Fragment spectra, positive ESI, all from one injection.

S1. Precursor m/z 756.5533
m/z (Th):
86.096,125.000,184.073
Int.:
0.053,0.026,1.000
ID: Likely formula C42H78NO8P ([M+H]+, ion C42H79NO8P+). Likely class: Glycerophospholipids. Estimated probability 0.98. It comes off at 870 s. CE 35.
Peak assignments: m/z 184.073 C5H15NO4P+; m/z 86.096 C5H12N+

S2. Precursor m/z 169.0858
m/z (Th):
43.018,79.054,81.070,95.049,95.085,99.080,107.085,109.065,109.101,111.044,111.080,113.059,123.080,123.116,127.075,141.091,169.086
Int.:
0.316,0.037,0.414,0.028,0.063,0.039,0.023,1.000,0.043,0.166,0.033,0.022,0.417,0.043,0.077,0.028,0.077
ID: The ion is C9H13O3+. Estimated probability 1.00. It comes off at 868 s. CE 20.
Peak assignments: m/z 169.086 C9H13O3+ precursor; m/z 127.075 C7H11O2+ loss of C2H2O; m/z 123.080 C8H11O+ loss of CH2O2; m/z 111.044 C6H7O2+ loss of C3H6O; m/z 109.065 C7H9O+ loss of C2H4O2; m/z 95.085 C7H11+ loss of C2H2O3; m/z 81.070 C6H9+ loss of C3H4O3; m/z 43.018 C2H3O+

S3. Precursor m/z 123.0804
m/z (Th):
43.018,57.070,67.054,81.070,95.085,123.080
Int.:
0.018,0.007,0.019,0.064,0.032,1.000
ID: The ion is C8H11O+. Estimated probability 1.00. It comes off at 869 s. CE 20.
Peak assignments: m/z 123.080 C8H11O+ precursor; m/z 95.085 C7H11+ loss of CO; m/z 81.070 C6H9+ loss of C2H2O; m/z 67.054 C5H7+ loss of C3H4O; m/z 57.070 C4H9+ loss of C4H2O; m/z 43.018 C2H3O+ loss of C6H8

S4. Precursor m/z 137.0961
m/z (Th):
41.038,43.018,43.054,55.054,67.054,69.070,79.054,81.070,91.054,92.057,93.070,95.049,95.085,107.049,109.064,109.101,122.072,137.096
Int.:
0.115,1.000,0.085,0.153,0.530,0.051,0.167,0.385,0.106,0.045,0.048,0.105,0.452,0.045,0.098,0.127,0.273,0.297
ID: The ion is C9H13O+. Estimated probability 1.00. It comes off at 867 s. CE 35.
Peak assignments: m/z 137.096 C9H13O+ precursor; m/z 122.072 C8H10O+•; m/z 109.101 C8H13+ loss of CO; m/z 109.064 C7H9O+ loss of C2H4; m/z 107.049 C7H7O+ loss of C2H6; m/z 95.085 C7H11+ loss of C2H2O; m/z 95.049 C6H7O+ loss of C3H6; m/z 93.070 C7H9+ loss of C2H4O; m/z 91.054 C7H7+ loss of C2H6O; m/z 81.070 C6H9+ loss of C3H4O; m/z 79.054 C6H7+ loss of C3H6O; m/z 69.070 C5H9+ loss of C4H4O; m/z 67.054 C5H7+ loss of C4H6O; m/z 55.054 C4H7+ loss of C5H6O; m/z 43.054 C3H7+ loss of C6H6O; m/z 43.018 C2H3O+ loss of C7H10; m/z 41.038 C3H5+ loss of C6H8O

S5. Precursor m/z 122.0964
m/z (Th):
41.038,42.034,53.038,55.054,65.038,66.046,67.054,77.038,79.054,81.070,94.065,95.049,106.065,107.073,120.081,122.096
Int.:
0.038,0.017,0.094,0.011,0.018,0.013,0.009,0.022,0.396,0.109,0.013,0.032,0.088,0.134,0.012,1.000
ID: Likely formula C8H11N ([M+H]+, ion C8H12N+). Likely class: Pyridines and derivatives. Estimated probability 0.98. It comes off at 867 s. CE 45.
Peak assignments: m/z 122.096 C8H12N+ precursor; m/z 107.073 C7H9N+•; m/z 106.065 C7H8N+ loss of CH4; m/z 81.070 C6H9+ loss of C2H3N; m/z 79.054 C6H7+ loss of C2H5N; m/z 77.038 C6H5+ loss of C2H7N; m/z 65.038 C5H5+ loss of C3H7N; m/z 53.038 C4H5+ loss of C4H7N; m/z 42.034 C2H4N+ loss of C6H8; m/z 41.038 C3H5+ loss of C5H7N
Structure candidates for C8H11N [M+H]+, most likely first: 2,4,6-Trimethylpyridine, Cc1cc(C)nc(C)c1: 48%; 2,3,6-trimethylpyridine, Cc1ccc(C)c(C)n1: 6%; not listed: 46%

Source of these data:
Source: Homo sapiens
MS platform: Thermo Orbitrap Fusion Lumos Tribrid
Sample metadata: method: reversed-phase positive mode; treatment: rapamycin (mTOR inhibitor); health: leukemia, short-term responder to CD19 CAR T therapy; material: CAR-T cells
Data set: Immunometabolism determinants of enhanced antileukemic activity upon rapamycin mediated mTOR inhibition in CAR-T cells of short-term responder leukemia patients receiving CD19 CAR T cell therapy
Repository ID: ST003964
